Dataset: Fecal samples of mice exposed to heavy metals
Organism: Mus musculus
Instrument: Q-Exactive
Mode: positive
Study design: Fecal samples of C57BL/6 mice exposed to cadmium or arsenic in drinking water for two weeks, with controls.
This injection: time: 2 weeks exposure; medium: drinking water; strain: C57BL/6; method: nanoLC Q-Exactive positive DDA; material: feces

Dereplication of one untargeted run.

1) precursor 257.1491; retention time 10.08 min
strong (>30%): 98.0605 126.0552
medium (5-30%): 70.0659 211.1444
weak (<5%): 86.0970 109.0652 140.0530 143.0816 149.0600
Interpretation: Ion C12H21N2O4+, likely [M+H]+ of C12H20N2O4; structure open. Likely class: Carboxylic acids and derivatives. Estimated probability 0.90.
Annotated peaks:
  m/z 70.0659 C4H8N+
  m/z 98.0605 C5H8NO+
  m/z 126.0552 C6H8NO2+
  m/z 211.1444 C11H19N2O2+
Chance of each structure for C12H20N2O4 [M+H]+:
  CCC(C)C(NC(=O)CN1CCCC1=O)C(=O)O (0.16)
  CCC(C)C(NC(=O)C1CCCN1C=O)C(=O)O (in silico) (0.12)
  none of these (0.72)

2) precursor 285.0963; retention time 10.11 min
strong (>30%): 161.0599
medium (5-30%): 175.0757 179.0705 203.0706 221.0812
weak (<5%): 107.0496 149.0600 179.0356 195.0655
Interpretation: The ion is C13H17O7+. Estimated probability 0.96.
Annotated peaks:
  m/z 161.0599 C10H9O2+
  m/z 175.0757 C11H11O2+
  m/z 179.0705 C10H11O3+
  m/z 203.0706 C12H11O3+
  m/z 221.0812 C12H13O4+

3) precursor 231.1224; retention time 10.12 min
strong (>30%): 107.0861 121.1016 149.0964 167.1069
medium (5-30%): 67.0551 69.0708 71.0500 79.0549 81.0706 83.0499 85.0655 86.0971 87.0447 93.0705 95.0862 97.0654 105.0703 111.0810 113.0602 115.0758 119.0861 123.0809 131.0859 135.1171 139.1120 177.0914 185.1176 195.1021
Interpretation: C11H19O5+ fits the precursor and fragments; [M+H]+ of C11H18O5. Structure not assigned.
Annotated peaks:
  m/z 67.0551 C5H7+
  m/z 69.0708 C5H9+
  m/z 71.0500 C4H7O+
  m/z 79.0549 C6H7+
  m/z 81.0706 C6H9+
  m/z 83.0499 C5H7O+
  m/z 85.0655 C5H9O+
  m/z 87.0447 C4H7O2+
  m/z 93.0705 C7H9+
  m/z 95.0862 C7H11+
  m/z 97.0654 C6H9O+
  m/z 105.0703 C8H9+
  m/z 107.0861 C8H11+
  m/z 111.0810 C7H11O+
  m/z 113.0602 C6H9O2+
  m/z 115.0758 C6H11O2+
  m/z 119.0861 C9H11+
  m/z 121.1016 C9H13+
  m/z 123.0809 C8H11O+
  m/z 131.0859 C10H11+
  m/z 135.1171 C10H15+
  m/z 139.1120 C9H15O+
  m/z 149.0964 C10H13O+
  m/z 167.1069 C10H15O2+
  m/z 177.0914 C11H13O2+
  m/z 185.1176 C10H17O3+
  m/z 195.1021 C11H15O3+

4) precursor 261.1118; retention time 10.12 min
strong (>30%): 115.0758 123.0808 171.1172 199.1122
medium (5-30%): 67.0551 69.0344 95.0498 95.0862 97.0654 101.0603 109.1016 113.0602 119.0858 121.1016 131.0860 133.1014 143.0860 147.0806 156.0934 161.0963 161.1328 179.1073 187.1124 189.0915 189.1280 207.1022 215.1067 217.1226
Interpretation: Formula only (level 4): ion C15H17O4+; adduct uncertain.
Annotated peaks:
  m/z 67.0551 C5H7+
  m/z 69.0344 C4H5O+
  m/z 95.0498 C6H7O+
  m/z 95.0862 C7H11+
  m/z 97.0654 C6H9O+
  m/z 101.0603 C5H9O2+
  m/z 109.1016 C8H13+
  m/z 113.0602 C6H9O2+
  m/z 115.0758 C6H11O2+
  m/z 119.0858 C9H11+
  m/z 121.1016 C9H13+
  m/z 123.0808 C8H11O+
  m/z 131.0860 C10H11+
  m/z 133.1014 C10H13+
  m/z 143.0860 C11H11+
  m/z 147.0806 C10H11O+
  m/z 156.0934 C12H12+•
  m/z 161.0963 C11H13O+
  m/z 161.1328 C12H17+
  m/z 171.1172 C13H15+
  m/z 179.1073 C11H15O2+
  m/z 187.1124 C13H15O+
  m/z 189.0915 C12H13O2+
  m/z 189.1280 C13H17O+
  m/z 199.1122 C14H15O+
  m/z 207.1022 C12H15O3+
  m/z 215.1067 C14H15O2+
  m/z 217.1226 C14H17O2+

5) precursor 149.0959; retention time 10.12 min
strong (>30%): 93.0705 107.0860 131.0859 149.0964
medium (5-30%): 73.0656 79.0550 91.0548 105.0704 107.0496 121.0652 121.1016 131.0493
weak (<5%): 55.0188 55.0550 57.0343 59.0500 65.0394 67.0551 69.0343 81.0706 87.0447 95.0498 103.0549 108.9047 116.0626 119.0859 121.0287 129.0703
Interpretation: The ion is C10H13O+. Estimated probability 1.00.
Annotated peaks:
  m/z 55.0188 C3H3O+
  m/z 59.0500 C3H7O+
  m/z 67.0551 C5H7+
  m/z 69.0343 C4H5O+
  m/z 73.0656 C4H9O+
  m/z 79.0550 C6H7+
  m/z 81.0706 C6H9+
  m/z 91.0548 C7H7+
  m/z 93.0705 C7H9+
  m/z 95.0498 C6H7O+
  m/z 103.0549 C8H7+
  m/z 105.0704 C8H9+
  m/z 107.0496 C7H7O+
  m/z 107.0860 C8H11+
  m/z 119.0859 C9H11+
  m/z 121.0652 C8H9O+
  m/z 121.1016 C9H13+
  m/z 131.0859 C10H11+
  m/z 149.0964 C10H13O+ (precursor)

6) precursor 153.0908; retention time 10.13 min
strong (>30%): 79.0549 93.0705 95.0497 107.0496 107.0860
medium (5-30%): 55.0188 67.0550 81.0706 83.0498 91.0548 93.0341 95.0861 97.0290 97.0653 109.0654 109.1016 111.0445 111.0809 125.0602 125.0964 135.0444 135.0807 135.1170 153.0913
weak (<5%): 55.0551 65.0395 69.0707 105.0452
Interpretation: The ion is C9H13O2+. Estimated probability 1.00.
Annotated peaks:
  m/z 55.0188 C3H3O+
  m/z 55.0551 C4H7+
  m/z 65.0395 C5H5+
  m/z 67.0550 C5H7+
  m/z 69.0707 C5H9+
  m/z 79.0549 C6H7+
  m/z 81.0706 C6H9+
  m/z 83.0498 C5H7O+
  m/z 91.0548 C7H7+
  m/z 93.0341 C6H5O+
  m/z 93.0705 C7H9+
  m/z 95.0497 C6H7O+
  m/z 95.0861 C7H11+
  m/z 97.0290 C5H5O2+
  m/z 97.0653 C6H9O+
  m/z 107.0496 C7H7O+
  m/z 107.0860 C8H11+
  m/z 109.0654 C7H9O+
  m/z 109.1016 C8H13+
  m/z 111.0445 C6H7O2+
  m/z 111.0809 C7H11O+
  m/z 125.0602 C7H9O2+
  m/z 125.0964 C8H13O+
  m/z 135.0807 C9H11O+
  m/z 153.0913 C9H13O2+ (precursor)

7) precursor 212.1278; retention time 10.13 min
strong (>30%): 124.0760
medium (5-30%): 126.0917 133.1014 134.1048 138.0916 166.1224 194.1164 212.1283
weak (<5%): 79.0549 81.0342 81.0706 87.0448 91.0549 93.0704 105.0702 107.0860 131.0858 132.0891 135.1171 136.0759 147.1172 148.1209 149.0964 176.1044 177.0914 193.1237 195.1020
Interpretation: The ion is C11H18NO3+. Estimated probability 0.93.
Annotated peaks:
  m/z 124.0760 C7H10NO+
  m/z 126.0917 C7H12NO+
  m/z 133.1014 C10H13+
  m/z 135.1171 C10H15+
  m/z 138.0916 C8H12NO+
  m/z 166.1224 C10H16NO+
  m/z 212.1283 C11H18NO3+ (precursor)

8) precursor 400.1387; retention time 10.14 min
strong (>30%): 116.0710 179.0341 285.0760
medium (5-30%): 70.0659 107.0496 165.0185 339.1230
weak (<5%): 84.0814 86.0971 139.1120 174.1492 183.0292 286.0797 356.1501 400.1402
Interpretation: Ion C21H22NO7+, likely [M+H]+ of C21H21NO7; structure open. Estimated probability 0.97.
Annotated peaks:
  m/z 70.0659 C4H8N+
  m/z 107.0496 C7H7O+
  m/z 116.0710 C5H10NO2+
  m/z 165.0185 C8H5O4+
  m/z 179.0341 C9H7O4+
  m/z 183.0292 C8H7O5+
  m/z 285.0760 C16H13O5+
  m/z 339.1230 C20H19O5+
  m/z 400.1402 C21H22NO7+ (precursor)

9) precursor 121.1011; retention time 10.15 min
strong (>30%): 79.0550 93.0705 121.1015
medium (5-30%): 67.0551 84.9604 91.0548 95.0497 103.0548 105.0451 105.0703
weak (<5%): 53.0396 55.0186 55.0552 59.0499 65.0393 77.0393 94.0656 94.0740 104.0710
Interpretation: The ion is C9H13+. Estimated probability 1.00.
Annotated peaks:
  m/z 67.0551 C5H7+
  m/z 77.0393 C6H5+
  m/z 79.0550 C6H7+
  m/z 91.0548 C7H7+
  m/z 93.0705 C7H9+
  m/z 105.0703 C8H9+
  m/z 121.1015 C9H13+ (precursor)
Chance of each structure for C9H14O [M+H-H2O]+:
  2-methylocta-3,5,7-trien-2-ol, C=CC=CC=CC(C)(C)O (0.06)
  nona-3,5,7-trien-2-ol, CC=CC=CC=CC(C)O (0.06)
  2,6-dimethylhept-5-en-3-yn-2-ol, CC(C)=CC#CC(C)(C)O (0.04)
  none of these (0.84)

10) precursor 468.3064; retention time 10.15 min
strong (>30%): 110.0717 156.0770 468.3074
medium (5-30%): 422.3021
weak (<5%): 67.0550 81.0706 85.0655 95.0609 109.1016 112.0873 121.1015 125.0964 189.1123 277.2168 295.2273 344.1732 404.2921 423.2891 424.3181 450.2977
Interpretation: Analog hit: *NC(Cc1cnc[nH]1)C(=O)O with * = one 13:1 alkyl chain | [M+H]+ | delta +132.0423 | +C5H8O4. 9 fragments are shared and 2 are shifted. That gives C24H41N3O6 ([M+H]+). The link is tentative.
Annotated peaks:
  m/z 95.0609 C5H7N2+
  m/z 110.0717 C5H8N3+
  m/z 112.0873 C5H10N3+
  m/z 156.0770 C6H10N3O2+
  m/z 189.1123 C9H17O4+
  m/z 422.3021 C23H40N3O4+
  m/z 424.3181 C23H42N3O4+
  m/z 468.3074 C24H42N3O6+ (precursor)

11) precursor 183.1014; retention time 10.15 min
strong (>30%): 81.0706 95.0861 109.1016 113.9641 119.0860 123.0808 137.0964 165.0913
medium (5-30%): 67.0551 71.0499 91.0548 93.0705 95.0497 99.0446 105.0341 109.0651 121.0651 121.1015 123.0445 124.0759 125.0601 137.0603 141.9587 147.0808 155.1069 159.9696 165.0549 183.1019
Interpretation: The ion is C10H15O3+. Estimated probability 1.00.
Annotated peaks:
  m/z 67.0551 C5H7+
  m/z 71.0499 C4H7O+
  m/z 81.0706 C6H9+
  m/z 91.0548 C7H7+
  m/z 93.0705 C7H9+
  m/z 95.0497 C6H7O+
  m/z 95.0861 C7H11+
  m/z 99.0446 C5H7O2+
  m/z 105.0341 C7H5O+
  m/z 109.0651 C7H9O+
  m/z 109.1016 C8H13+
  m/z 119.0860 C9H11+
  m/z 121.0651 C8H9O+
  m/z 121.1015 C9H13+
  m/z 123.0445 C7H7O2+
  m/z 123.0808 C8H11O+
  m/z 125.0601 C7H9O2+
  m/z 137.0603 C8H9O2+
  m/z 137.0964 C9H13O+
  m/z 147.0808 C10H11O+
  m/z 155.1069 C9H15O2+
  m/z 165.0913 C10H13O2+
  m/z 183.1019 C10H15O3+ (precursor)

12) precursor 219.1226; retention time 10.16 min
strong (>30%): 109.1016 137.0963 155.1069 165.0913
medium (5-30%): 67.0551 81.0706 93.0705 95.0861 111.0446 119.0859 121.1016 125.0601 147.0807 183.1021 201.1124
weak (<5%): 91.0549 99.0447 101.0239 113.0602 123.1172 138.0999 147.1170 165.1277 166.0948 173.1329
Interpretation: Ion C10H19O5+, likely [M+H]+ of C10H18O5; structure open. Estimated probability 1.00.
Annotated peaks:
  m/z 67.0551 C5H7+
  m/z 81.0706 C6H9+
  m/z 91.0549 C7H7+
  m/z 93.0705 C7H9+
  m/z 95.0861 C7H11+
  m/z 109.1016 C8H13+
  m/z 111.0446 C6H7O2+
  m/z 119.0859 C9H11+
  m/z 121.1016 C9H13+
  m/z 125.0601 C7H9O2+
  m/z 137.0963 C9H13O+
  m/z 147.0807 C10H11O+
  m/z 155.1069 C9H15O2+
  m/z 165.0913 C10H13O2+
  m/z 183.1021 C10H15O3+
  m/z 201.1124 C10H17O4+

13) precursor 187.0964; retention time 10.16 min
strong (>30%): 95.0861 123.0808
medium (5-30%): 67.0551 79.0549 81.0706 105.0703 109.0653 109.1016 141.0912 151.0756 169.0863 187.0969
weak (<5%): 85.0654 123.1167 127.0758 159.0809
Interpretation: The ion is C9H15O4+. Estimated probability 1.00.
Annotated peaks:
  m/z 67.0551 C5H7+
  m/z 79.0549 C6H7+
  m/z 81.0706 C6H9+
  m/z 95.0861 C7H11+
  m/z 105.0703 C8H9+
  m/z 109.0653 C7H9O+
  m/z 109.1016 C8H13+
  m/z 123.0808 C8H11O+
  m/z 141.0912 C8H13O2+
  m/z 151.0756 C9H11O2+
  m/z 169.0863 C9H13O3+
  m/z 187.0969 C9H15O4+ (precursor)

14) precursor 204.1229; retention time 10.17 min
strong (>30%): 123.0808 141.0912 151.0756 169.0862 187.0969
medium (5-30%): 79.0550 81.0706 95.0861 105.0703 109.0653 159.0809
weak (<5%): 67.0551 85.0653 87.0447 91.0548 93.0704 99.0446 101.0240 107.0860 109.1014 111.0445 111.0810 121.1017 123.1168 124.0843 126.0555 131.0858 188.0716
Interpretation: Ion C9H18NO4+, likely [M+NH4]+ of C9H14O4; structure open. Estimated probability 0.96.
Annotated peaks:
  m/z 79.0550 C6H7+
  m/z 81.0706 C6H9+
  m/z 87.0447 C4H7O2+
  m/z 95.0861 C7H11+
  m/z 105.0703 C8H9+
  m/z 109.0653 C7H9O+
  m/z 123.0808 C8H11O+
  m/z 141.0912 C8H13O2+
  m/z 151.0756 C9H11O2+
  m/z 169.0862 C9H13O3+
  m/z 187.0969 C9H15O4+

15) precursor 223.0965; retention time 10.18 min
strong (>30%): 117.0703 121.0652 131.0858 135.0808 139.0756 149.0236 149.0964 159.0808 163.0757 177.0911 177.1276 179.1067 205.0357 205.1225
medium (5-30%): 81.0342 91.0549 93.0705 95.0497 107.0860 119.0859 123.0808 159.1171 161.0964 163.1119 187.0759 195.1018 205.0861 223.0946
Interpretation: Ion C12H15O4+, likely [M+H]+ of C12H14O4; structure open. Estimated probability 0.82.
Annotated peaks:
  m/z 81.0342 C5H5O+
  m/z 91.0549 C7H7+
  m/z 93.0705 C7H9+
  m/z 95.0497 C6H7O+
  m/z 107.0860 C8H11+
  m/z 117.0703 C9H9+
  m/z 119.0859 C9H11+
  m/z 121.0652 C8H9O+
  m/z 123.0808 C8H11O+
  m/z 131.0858 C10H11+
  m/z 135.0808 C9H11O+
  m/z 139.0756 C8H11O2+
  m/z 149.0236 C8H5O3+
  m/z 149.0964 C10H13O+
  m/z 159.0808 C11H11O+
  m/z 161.0964 C11H13O+
  m/z 163.0757 C10H11O2+
  m/z 177.0911 C11H13O2+
  m/z 179.1067 C11H15O2+
  m/z 187.0759 C12H11O2+
  m/z 195.1018 C11H15O3+
  m/z 205.0861 C12H13O3+

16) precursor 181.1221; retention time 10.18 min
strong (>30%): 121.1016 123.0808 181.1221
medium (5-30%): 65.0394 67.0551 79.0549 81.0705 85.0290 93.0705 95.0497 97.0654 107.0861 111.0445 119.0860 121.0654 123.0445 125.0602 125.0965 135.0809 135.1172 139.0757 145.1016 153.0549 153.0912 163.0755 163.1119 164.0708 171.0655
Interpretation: The ion is C11H17O2+. Estimated probability 1.00.
Annotated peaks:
  m/z 65.0394 C5H5+
  m/z 67.0551 C5H7+
  m/z 79.0549 C6H7+
  m/z 81.0705 C6H9+
  m/z 85.0290 C4H5O2+
  m/z 93.0705 C7H9+
  m/z 95.0497 C6H7O+
  m/z 97.0654 C6H9O+
  m/z 107.0861 C8H11+
  m/z 111.0445 C6H7O2+
  m/z 119.0860 C9H11+
  m/z 121.0654 C8H9O+
  m/z 121.1016 C9H13+
  m/z 123.0445 C7H7O2+
  m/z 123.0808 C8H11O+
  m/z 125.0602 C7H9O2+
  m/z 125.0965 C8H13O+
  m/z 135.0809 C9H11O+
  m/z 135.1172 C10H15+
  m/z 139.0757 C8H11O2+
  m/z 145.1016 C11H13+
  m/z 153.0912 C9H13O2+
  m/z 163.1119 C11H15O+
  m/z 181.1221 C11H17O2+ (precursor)

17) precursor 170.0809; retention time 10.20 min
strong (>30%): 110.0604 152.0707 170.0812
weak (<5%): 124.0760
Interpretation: The ion is C8H12NO3+. Estimated probability 1.00.
Annotated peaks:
  m/z 110.0604 C6H8NO+
  m/z 152.0707 C8H10NO2+
  m/z 170.0812 C8H12NO3+ (precursor)

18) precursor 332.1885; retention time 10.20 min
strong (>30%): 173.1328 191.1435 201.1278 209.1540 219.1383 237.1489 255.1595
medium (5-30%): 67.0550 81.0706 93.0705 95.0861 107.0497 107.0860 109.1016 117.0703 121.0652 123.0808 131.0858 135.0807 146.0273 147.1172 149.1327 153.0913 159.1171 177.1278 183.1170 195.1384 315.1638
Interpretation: The ion is C16H30NO4S+. Estimated probability 0.90.
Annotated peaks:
  m/z 67.0550 C5H7+
  m/z 81.0706 C6H9+
  m/z 93.0705 C7H9+
  m/z 95.0861 C7H11+
  m/z 107.0497 C7H7O+
  m/z 107.0860 C8H11+
  m/z 109.1016 C8H13+
  m/z 117.0703 C9H9+
  m/z 121.0652 C8H9O+
  m/z 123.0808 C8H11O+
  m/z 131.0858 C10H11+
  m/z 135.0807 C9H11O+
  m/z 147.1172 C11H15+
  m/z 149.1327 C11H17+
  m/z 153.0913 C9H13O2+
  m/z 159.1171 C12H15+
  m/z 173.1328 C13H17+
  m/z 177.1278 C12H17O+
  m/z 183.1170 C14H15+
  m/z 191.1435 C13H19O+
  m/z 195.1384 C12H19O2+
  m/z 201.1278 C14H17O+
  m/z 209.1540 C13H21O2+
  m/z 219.1383 C14H19O2+
  m/z 237.1489 C14H21O3+
  m/z 255.1595 C14H23O4+
  m/z 315.1638 C16H27O4S+

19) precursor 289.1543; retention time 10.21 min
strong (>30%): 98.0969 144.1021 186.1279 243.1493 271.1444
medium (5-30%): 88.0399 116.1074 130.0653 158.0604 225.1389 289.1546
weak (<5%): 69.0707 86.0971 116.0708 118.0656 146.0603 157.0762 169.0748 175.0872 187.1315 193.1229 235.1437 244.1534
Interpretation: Ion C16H21N2O3+, likely [M+H]+ of C16H20N2O3; structure open. Estimated probability 1.00.
Annotated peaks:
  m/z 88.0399 C3H6NO2+
  m/z 98.0969 C6H12N+
  m/z 116.0708 C5H10NO2+
  m/z 116.1074 C6H14NO+
  m/z 130.0653 C9H8N+
  m/z 144.1021 C7H14NO2+
  m/z 146.0603 C9H8NO+
  m/z 158.0604 C10H8NO+
  m/z 186.1279 C13H16N+
  m/z 225.1389 C15H17N2+
  m/z 243.1493 C15H19N2O+
  m/z 271.1444 C16H19N2O2+
  m/z 289.1546 C16H21N2O3+ (precursor)
Chance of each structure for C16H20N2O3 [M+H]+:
  CCC(C)C(NCC(=O)c1c[nH]c2ccccc12)C(=O)O (in silico) (0.15)
  none of these (0.85)

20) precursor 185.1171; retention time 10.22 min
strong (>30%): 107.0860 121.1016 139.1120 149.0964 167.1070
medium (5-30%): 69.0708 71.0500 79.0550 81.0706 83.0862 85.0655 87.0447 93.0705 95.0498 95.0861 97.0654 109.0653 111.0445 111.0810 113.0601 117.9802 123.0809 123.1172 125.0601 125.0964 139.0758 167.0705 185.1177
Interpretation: The ion is C10H17O3+. Estimated probability 0.99.
Annotated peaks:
  m/z 69.0708 C5H9+
  m/z 71.0500 C4H7O+
  m/z 79.0550 C6H7+
  m/z 81.0706 C6H9+
  m/z 83.0862 C6H11+
  m/z 85.0655 C5H9O+
  m/z 87.0447 C4H7O2+
  m/z 93.0705 C7H9+
  m/z 95.0498 C6H7O+
  m/z 95.0861 C7H11+
  m/z 97.0654 C6H9O+
  m/z 107.0860 C8H11+
  m/z 109.0653 C7H9O+
  m/z 111.0445 C6H7O2+
  m/z 111.0810 C7H11O+
  m/z 113.0601 C6H9O2+
  m/z 121.1016 C9H13+
  m/z 123.0809 C8H11O+
  m/z 123.1172 C9H15+
  m/z 125.0601 C7H9O2+
  m/z 125.0964 C8H13O+
  m/z 139.0758 C8H11O2+
  m/z 139.1120 C9H15O+
  m/z 149.0964 C10H13O+
  m/z 167.1070 C10H15O2+
  m/z 185.1177 C10H17O3+ (precursor)

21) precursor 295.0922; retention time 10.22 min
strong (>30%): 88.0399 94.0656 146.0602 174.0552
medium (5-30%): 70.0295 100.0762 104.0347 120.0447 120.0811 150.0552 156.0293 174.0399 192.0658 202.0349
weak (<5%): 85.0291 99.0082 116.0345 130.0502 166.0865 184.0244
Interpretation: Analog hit: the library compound | CC(=O)NC(CC(=O)c1ccccc1N)C(=O)O | [M+H]+ | delta +43.9898 | +CO2. 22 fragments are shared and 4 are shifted. That gives C13H14N2O6 ([M+H]+). Reads as a carboxyl group added. Treat the relationship as a lead only.
Annotated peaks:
  m/z 70.0295 C3H4NO+
  m/z 88.0399 C3H6NO2+
  m/z 94.0656 C6H8N+
  m/z 99.0082 C4H3O3+
  m/z 104.0347 C3H6NO3+
  m/z 116.0345 C4H6NO3+
  m/z 120.0447 C7H6NO+
  m/z 130.0502 C5H8NO3+
  m/z 146.0602 C9H8NO+
  m/z 150.0552 C8H8NO2+
  m/z 174.0399 C6H8NO5+
  m/z 174.0552 C10H8NO2+
  m/z 192.0658 C10H10NO3+
  m/z 202.0349 C7H8NO6+

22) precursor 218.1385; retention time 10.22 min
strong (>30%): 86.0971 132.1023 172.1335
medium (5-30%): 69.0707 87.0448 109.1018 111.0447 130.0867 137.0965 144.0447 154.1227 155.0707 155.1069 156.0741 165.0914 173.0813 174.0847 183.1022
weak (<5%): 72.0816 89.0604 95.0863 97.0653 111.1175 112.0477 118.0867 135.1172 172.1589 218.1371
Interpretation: The ion is C10H20NO4+. Likely class: Carboxylic acids and derivatives. Estimated probability 1.00.
Annotated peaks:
  m/z 69.0707 C5H9+
  m/z 86.0971 C5H12N+
  m/z 87.0448 C4H7O2+
  m/z 95.0863 C7H11+
  m/z 109.1018 C8H13+
  m/z 111.0447 C6H7O2+
  m/z 111.1175 C8H15+
  m/z 130.0867 C6H12NO2+
  m/z 132.1023 C6H14NO2+
  m/z 137.0965 C9H13O+
  m/z 154.1227 C9H16NO+
  m/z 155.0707 C8H11O3+
  m/z 155.1069 C9H15O2+
  m/z 165.0914 C10H13O2+
  m/z 172.1335 C9H18NO2+
  m/z 173.0813 C8H13O4+
  m/z 183.1022 C10H15O3+
  m/z 218.1371 C10H20NO4+ (precursor)
